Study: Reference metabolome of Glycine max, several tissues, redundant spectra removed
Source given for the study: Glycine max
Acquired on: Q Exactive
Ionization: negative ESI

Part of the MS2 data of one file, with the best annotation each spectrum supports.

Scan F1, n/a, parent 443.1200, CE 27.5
{59.0139, 3}; {81.0345, 6} C5H5O-; {109.0658, 4}; {111.0452, 6} C6H7O2-; {122.0374, 2}; {125.0243, 7} C6H5O3-; {151.0765, 51} C9H11O2-; {195.0664, 100} C10H11O4-
{209.0824, 3}; {219.0665, 20} C12H11O4-; {237.0768, 8} C12H13O5-; {249.0764, 2}; {399.1299, 12} C18H23O10- (CO2 lost)
Call: C19H23O12-; most likely C19H24O12 as [M-H]-. No structure assigned. Class: Organooxygen compounds.

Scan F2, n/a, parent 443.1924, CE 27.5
{55.0188, 3} C3H3O-; {57.0346, 5} C3H5O-; {59.0139, 60} C2H3O2-; {71.0138, 35} C3H3O2-; {72.9929, 3} C2HO3-; {73.0295, 6} C3H5O2-; {83.0141, 5} C4H3O2-; {85.0295, 15} C4H5O2-
{87.0086, 3} C3H3O3-; {89.0244, 25} C3H5O3-; {95.0136, 4} C5H3O2-; {101.0244, 27} C4H5O3-; {113.0244, 13} C5H5O3-; {119.0351, 9} C4H7O4-; {161.0454, 1}; {179.0562, 2}
{189.1286, 2}; {341.1095, 10}; {443.1929, 100} precursor
Call: C21H31O10-; most likely C21H32O10 as [M-H]-. No structure assigned. Class: Prenol lipids.
Structure candidates for C21H32O10 [M-H]-, most likely first: dihydrophaseic acid 4-O-glucoside, CC(C=CC1(O)C2(C)COC1(C)CC(OC1OC(CO)C(O)C(O)C1O)C2)=CC(=O)O: 0.16; none of these: 0.84

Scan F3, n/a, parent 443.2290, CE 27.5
{57.0346, 73} C3H5O-; {59.0139, 17} C2H3O2-; {69.0347, 3}; {71.0138, 2}; {81.0346, 4} C5H5O-; {85.0295, 10} C4H5O2-; {95.0503, 2}; {97.0295, 3}
{97.0658, 8} C6H9O-; {99.0451, 15} C5H7O2-; {99.0816, 2}; {101.0243, 12} C4H5O3-; {125.0609, 2}; {137.0970, 7} C9H13O-; {139.1128, 3}; {143.0713, 27} C7H11O3-
{149.0973, 4}; {155.1079, 2}; {183.1025, 14} C10H15O3-; {201.1133, 7} C10H17O4-; {219.1755, 4}; {263.1653, 11} C16H23O3- (C6H12O6 lost); {281.1760, 17} C16H25O4- (C6H10O5 lost); {299.1866, 100} C16H27O5- (C6H8O4 lost)
{300.1908, 2}; {341.1972, 13} C18H29O6- (C4H6O3 lost); {381.2290, 5} C21H33O6- (CH2O3 lost); {443.2292, 9} precursor
Call: C22H35O9-; most likely C22H36O9 as [M-H]-. No structure assigned.

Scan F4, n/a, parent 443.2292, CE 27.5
{57.0346, 67} C3H5O-; {59.0139, 21} C2H3O2-; {71.0139, 8} C3H3O2-; {72.9931, 4} C2HO3-; {83.0139, 5} C4H3O2-; {85.0296, 46} C4H5O2-; {89.0245, 3}; {97.0659, 8} C6H9O-
{99.0452, 11} C5H7O2-; {101.0246, 12} C4H5O3-; {111.0089, 10} C5H3O3-; {121.0295, 17} C7H5O2-; {129.0194, 20} C5H5O4-; {137.0971, 3}; {139.1130, 4}; {143.0715, 7} C7H11O3-
{147.0455, 11} C9H7O2-; {155.1074, 5} C9H15O2-; {173.0090, 5} C6H5O6-; {183.1027, 24} C10H15O3-; {201.1135, 13} C10H17O4-; {219.1757, 4} C15H23O-; {251.0562, 7}; {263.1653, 9} C16H23O3- (C6H12O6 lost)
{281.1758, 11} C16H25O4- (C6H10O5 lost); {299.1866, 100} C16H27O5- (C6H8O4 lost); {341.1973, 12} C18H29O6- (C4H6O3 lost); {443.2303, 7} precursor
Call: C22H35O9-; most likely C22H36O9 as [M-H]-. No structure assigned.

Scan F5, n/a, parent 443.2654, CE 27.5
{59.0139, 100} C2H3O2-; {89.0245, 2}; {91.0400, 4}; {195.1397, 2}; {291.1967, 6} C18H27O3- (C5H12O5 lost); {309.2075, 25} C18H29O4- (C5H10O4 lost); {341.1103, 2}
Call: Ion formula C23H39O8-; adduct and structure open.

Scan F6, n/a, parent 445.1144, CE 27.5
{59.0139, 7}; {96.9601, 2}; {123.0087, 3}; {132.0216, 3}; {155.0502, 5}; {167.0501, 3}; {183.0450, 11}; {195.0452, 10} C13H7O2-
{211.0405, 24} C13H7O3-; {223.0402, 9}; {223.0616, 2}; {238.0281, 2}; {239.0351, 74}; {240.0423, 7}; {267.0301, 29}; {268.0378, 9} C15H8O5-•
{282.0534, 23}; {283.0609, 7}; {402.0960, 8} C20H18O9-•; {430.0906, 56} C21H18O10-•; {445.1144, 100} precursor
Call: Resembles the [M-H]- spectrum of Prunetin (COc1cc(O)c2c(=O)c(-c3ccc(O)cc3)coc2c1, m/z 283.0612); the precursor differs by +C6H10O5. Formula C22H22O10, [M-H]-. Treat the relationship as a lead only.

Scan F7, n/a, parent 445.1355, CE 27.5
{57.0346, 100} C3H5O-; {59.0139, 52} C2H3O2-; {71.0138, 25} C3H3O2-; {73.0294, 12} C3H5O2-; {85.0296, 20} C4H5O2-; {89.0244, 4} C3H5O3-; {99.0452, 54} C5H7O2-; {101.0245, 26} C4H5O3-
{113.0246, 11} C5H5O3-; {121.0293, 8} C7H5O2-; {123.0088, 88}; {124.0166, 41} C6H4O3-•; {125.0244, 38} C6H5O3-; {128.0352, 4}; {138.0323, 68} C7H6O3-•; {139.0402, 44} C7H7O3-
{149.0244, 45} C8H5O3-; {161.0453, 15} C6H9O5-; {163.0403, 4}; {164.0480, 41} C9H8O3-•; {165.0556, 11} C9H9O3-; {179.0707, 14} C10H11O3-; {193.0140, 4} C9H5O5-; {208.0376, 16} C10H8O5-•
{223.0614, 54} C11H11O5-; {283.0818, 28} C13H15O7- (C6H10O5 lost); {301.0933, 28} C13H17O8- (C6H8O4 lost); {343.1042, 12} C15H19O9- (C4H6O3 lost)
Call: C19H25O12-; most likely C19H26O12 as [M-H]-. No structure assigned.
Structure candidates for C19H26O12 [M-H]-, most likely first: COc1cc(OC2OC(COC(=O)CC(C)(O)CC(=O)O)C(O)C(O)C2O)ccc1O: 0.20; COc1cc(O)ccc1OC1OC(COC(=O)CC(C)(O)CC(=O)O)C(O)C(O)C1O (in silico): 0.03; none of these: 0.77

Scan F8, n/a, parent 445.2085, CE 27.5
{59.0140, 100} C2H3O2-; {71.0139, 17} C3H3O2-; {85.0295, 4}; {89.0245, 24} C3H5O3-; {101.0244, 8} C4H5O3-; {113.0246, 7} C5H5O3-; {119.0350, 9} C4H7O4-; {153.0923, 5} C9H13O2-
{161.0456, 4}; {179.0562, 12} C6H11O6-; {223.1340, 2}; {385.1874, 5} C19H29O8- (C2H4O2 lost)
Call: C21H33O10-; most likely C21H34O10 as [M-H]-. No structure assigned. Class: Prenol lipids.
Structure candidates, most likely first: CC(C=CC1(O)C(C)(C)CC(OC2OC(CO)C(O)C(O)C2O)CC1(C)O)=CC(=O)O as [M-H]-: 0.05; CC(=O)C=CC=C1C(C)(C)CC(OC2OC(CO)C(O)C(O)C2O)CC1(C)O as [M+HCOO]-: 0.04; CC(=CCC(COC1OC(CO)C(O)C(O)C1O)C(C)C(=O)O)CC1CC(C)C(=O)O1 as [M-H]-: 0.03; none of these: 0.88

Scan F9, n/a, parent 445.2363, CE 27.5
{78.9590, 18} O3P-; {110.9853, 13} CH4O4P-; {167.0115, 10} C4H8O5P-; {185.0224, 3}; {277.2173, 100} C18H29O2- (C4H9O5P lost); {445.2370, 22} precursor
Call: C22H38O7P-; most likely C22H39O7P as [M-H]-. No structure assigned. Class: Glycerophospholipids.
Structure candidates for C22H39O7P [M-H]-, most likely first: CCC=CCC=CCC=CCCCCCCCC(=O)OCC(O)COP(=O)(O)OC (in silico): 0.13; CCC=CCC=CCC=CCCCCCCCC(=O)OC(CO)COP(=O)(O)OC (in silico): 0.04; none of these: 0.83

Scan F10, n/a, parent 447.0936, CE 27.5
{59.0137, 2}; {211.0401, 3} C13H7O3-; {227.0351, 87} C13H7O4-; {229.0511, 3} C13H9O4-; {255.0299, 100}; {256.0371, 8}; {257.0456, 2} C14H9O5- (C7H10O6 lost); {284.0327, 75} C15H8O6-•
{285.0406, 24} C15H9O6- (C6H10O5 lost); {447.0935, 76} precursor
Call: Neutral formula C21H20O11 ([M-H]-); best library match Kaempferol-3-O-glucoside, SMILES O=c1c(OC2OC(CO)C(O)C(O)C2O)c(-c2ccc(O)cc2)oc2cc(O)cc(O)c12. A positional isomer or stereoisomer could give the same spectrum. Compound class: Phenylpropanoids and polyketides > Flavonoids.

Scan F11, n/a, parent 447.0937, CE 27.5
{59.0139, 8}; {65.0032, 3}; {82.9541, 2}; {83.0138, 3}; {84.9511, 7}; {107.0139, 7}; {151.0036, 16}; {169.0145, 3}
{183.0446, 2} C12H7O2-; {227.0351, 84} C13H7O4-; {229.0510, 3} C13H9O4-; {255.0299, 100}; {256.0372, 8}; {257.0457, 2} C14H9O5- (C7H10O6 lost); {284.0328, 68} C15H8O6-•; {285.0405, 22} C15H9O6- (C6H10O5 lost)
{355.0668, 6}; {447.0937, 83} precursor
Call: Neutral formula C21H20O11 ([M-H]-); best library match Kaempferol-3-O-glucoside, SMILES O=c1c(OC2OC(CO)C(O)C(O)C2O)c(-c2ccc(O)cc2)oc2cc(O)cc(O)c12. Stereochemistry is not determined. Belongs to Phenylpropanoids and polyketides > Flavonoids.

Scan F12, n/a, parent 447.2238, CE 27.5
{59.0139, 100} C2H3O2-; {71.0138, 7} C3H3O2-; {85.0295, 2}; {89.0244, 11} C3H5O3-; {101.0244, 4} C4H5O3-; {113.0243, 3}; {119.0350, 4} C4H7O4-; {179.0562, 5} C6H11O6-
Call: Ion formula C21H35O10-; adduct and structure open. Class: Prenol lipids.

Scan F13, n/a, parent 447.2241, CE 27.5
{59.0139, 100} C2H3O2-; {71.0138, 7} C3H3O2-; {89.0244, 11} C3H5O3-; {101.0243, 3}; {113.0246, 3}; {119.0350, 4}; {179.0562, 5} C6H11O6-
Call: Ion formula C21H35O10-; adduct and structure open. Class: Prenol lipids.

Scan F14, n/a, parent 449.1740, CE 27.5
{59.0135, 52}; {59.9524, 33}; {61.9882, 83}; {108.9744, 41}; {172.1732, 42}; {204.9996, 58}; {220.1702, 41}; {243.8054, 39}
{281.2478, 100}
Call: No confident match or formula.

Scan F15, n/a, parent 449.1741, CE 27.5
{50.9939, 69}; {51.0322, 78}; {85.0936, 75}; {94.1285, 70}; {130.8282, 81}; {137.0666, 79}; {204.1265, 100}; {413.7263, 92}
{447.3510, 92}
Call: Unassigned.

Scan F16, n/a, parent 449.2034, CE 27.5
{57.0346, 100} C3H5O-; {59.0139, 87} C2H3O2-; {71.0138, 12} C3H3O2-; {85.0295, 4}; {89.0244, 17} C3H5O3-; {99.0452, 67} C5H7O2-; {101.0244, 24} C4H5O3-; {113.0246, 6} C5H5O3-
{119.0349, 5} C4H7O4-; {125.0243, 34} C6H5O3-; {143.0351, 4} C6H7O4-; {305.1618, 5}; {347.1712, 4} C16H27O8- (C4H6O3 lost); {449.2033, 5} precursor
Call: C20H33O11-; most likely C20H34O11 as [M-H]-. No structure assigned.

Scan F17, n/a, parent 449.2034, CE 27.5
{57.0345, 100} C3H5O-; {59.0138, 75} C2H3O2-; {71.0138, 21} C3H3O2-; {73.0294, 8} C3H5O2-; {83.0140, 4} C4H3O2-; {85.0295, 10} C4H5O2-; {89.0241, 5} C3H5O3-; {95.0136, 2}
{99.0451, 57} C5H7O2-; {101.0243, 26} C4H5O3-; {108.0216, 3}; {113.0243, 11} C5H5O3-; {119.0348, 3}; {125.0244, 19} C6H5O3-; {143.0349, 2}; {143.1077, 4}
{152.0114, 3}; {161.0457, 6} C6H9O5-; {167.0349, 3}; {305.1615, 17} C14H25O7- (C6H8O4 lost); {347.1702, 6} C16H27O8- (C4H6O3 lost); {449.2037, 8} precursor
Call: Ion formula C20H33O11-; adduct and structure open.

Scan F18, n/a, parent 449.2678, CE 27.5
{59.0138, 8} C2H3O2-; {78.9590, 12} O3P-; {110.9852, 7} CH4O4P-; {152.9957, 2}; {167.0120, 7} C4H8O5P-; {255.2331, 3}; {281.2487, 100} C18H33O2- (C4H9O5P lost); {449.2678, 17} precursor
Call: C22H42O7P-; most likely C22H43O7P as [M-H]-. No structure assigned. Class: Glycerophospholipids.
Structure candidates for C22H43O7P [M-H]-, most likely first: CCCCCCCCC=CCCCCCCCC(=O)OCC(O)COP(=O)(O)OC: 0.47; CCCCCCCCC=CCCCCCCCC(=O)OC(CO)COP(=O)(O)OC: 0.17; (2-methoxy-3-phosphonooxypropyl) (Z)-octadec-9-enoate, CCCCCCCCC=CCCCCCCCC(=O)OCC(COP(=O)(O)O)OC: 0.04; none of these: 0.32

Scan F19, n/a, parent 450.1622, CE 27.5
{59.0139, 21} C2H3O2-; {61.9884, 100}; {71.0139, 4}; {89.0244, 5} C3H5O3-; {101.0242, 2}; {119.0349, 2}; {163.1129, 2}; {207.1031, 4}
{387.1666, 44}
Call: Level 4: C18H28NO12-.

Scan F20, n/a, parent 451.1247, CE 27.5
{59.0139, 9} C2H3O2-; {61.9884, 16}; {93.0344, 17} C6H5O-; {107.0503, 10} C7H7O-; {109.0294, 19} C6H5O2-; {122.0372, 10} C7H6O2-•; {123.0451, 81} C7H7O2-; {135.0451, 29} C8H7O2-
{137.0242, 11} C7H5O3-; {151.0400, 100} C8H7O3-; {163.0401, 17} C9H7O3-; {179.0350, 28} C9H7O4-; {181.0505, 9} C9H9O4-; {181.0635, 10}; {182.0739, 18} C13H10O-•; {195.0817, 10} C14H11O-
{197.0973, 13} C14H13O-; {227.0715, 75} C14H11O3-; {241.0871, 95} C15H13O3-; {253.0877, 16} C16H13O3- (C5H10O8 lost); {269.0820, 88} C16H13O4- (C5H10O7 lost); {271.0829, 9} C12H15O7- (C9H8O4 lost); {281.0816, 22} C17H13O4- (C4H10O7 lost); {299.0926, 13} C17H15O5- (C4H8O6 lost)
{313.0728, 11}; {331.0826, 14} C17H15O7- (C4H8O4 lost); {433.1139, 22} C21H21O10- (H2O lost); {451.1249, 100} precursor
Call: Ion formula C21H23O11-; adduct and structure open.
